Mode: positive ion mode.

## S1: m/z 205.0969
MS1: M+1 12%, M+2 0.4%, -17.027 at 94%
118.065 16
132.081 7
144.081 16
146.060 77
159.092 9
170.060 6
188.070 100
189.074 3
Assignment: Tryptophan, C11H12N2O2, [M+H]+, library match (level 2). SMILES NC(Cc1c[nH]c2ccccc12)C(=O)O Could also be O=C(O)CNCc1c[nH]c2ccccc12. Eluted at 10.0 min. Collision energy 25.
Peak formulas, by exact mass: 188.070: C11H10NO2+; 170.060: C11H8NO+; 159.092: C10H11N2+; 146.060: C9H8NO+; 144.081: C10H10N+; 132.081: C9H10N+; 118.065: C8H8N+

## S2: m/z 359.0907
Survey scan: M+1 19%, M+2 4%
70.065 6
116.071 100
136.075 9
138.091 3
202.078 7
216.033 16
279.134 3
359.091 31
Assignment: Ion C14H19N2O7S+, likely [M+H]+ of C14H18N2O7S; structure open. Class: Carboxylic acids and derivatives. (p = 0.97). Eluted at 10.4 min. Collision energy 25.
Peak formulas, by exact mass: 359.091: C14H19N2O7S+ precursor; 216.033: C8H10NO4S+; 136.075: C8H10NO+; 116.071: C5H10NO2+; 70.065: C4H8N+
Ranked candidates for C14H18N2O7S [M+H]+: NC(Cc1ccc(OS(=O)(=O)O)cc1)C(=O)N1CCCC1C(=O)O (in silico) (0.21); not listed (0.79)

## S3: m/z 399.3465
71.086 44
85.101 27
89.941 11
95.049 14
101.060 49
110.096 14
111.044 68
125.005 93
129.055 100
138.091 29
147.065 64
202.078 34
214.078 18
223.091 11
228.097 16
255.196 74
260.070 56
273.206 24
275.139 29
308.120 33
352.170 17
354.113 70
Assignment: Composition C24H47O4+; not identified further. (p = 0.94). Eluted at 9.7 min. Collision energy 25.
Peak formulas, by exact mass: 273.206: C15H29O4+; 255.196: C15H27O3+; 147.065: C6H11O4+; 129.055: C6H9O3+; 111.044: C6H7O2+; 101.060: C5H9O2+; 95.049: C6H7O+; 85.101: C6H13+; 71.086: C5H11+
Ranked candidates for C24H46O4 [M+H]+: bis(7-methyloctyl) hexanedioate, CC(C)CCCCCCOC(=O)CCCCC(=O)OCCCCCCC(C)C (0.08); bis(2-ethylheptyl) hexanedioate, CCCCCC(CC)COC(=O)CCCCC(=O)OCC(CC)CCCCC (in silico) (0.03); not listed (0.89)

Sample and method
Source: Homo sapiens
Acquired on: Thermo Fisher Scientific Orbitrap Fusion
Extract: methanol
Clinical group: maternal vitamin D sufficient (25-D >45 ng/mL)
Material: infant stool
Sample: sample source: Infant Stool MS Ionization; vitamin d status: High; chromatography: Reversed phase; Phenomenex Luna C18 (100 mm x 1 mm, 3-micron, 100 angstrom Pore)
Study: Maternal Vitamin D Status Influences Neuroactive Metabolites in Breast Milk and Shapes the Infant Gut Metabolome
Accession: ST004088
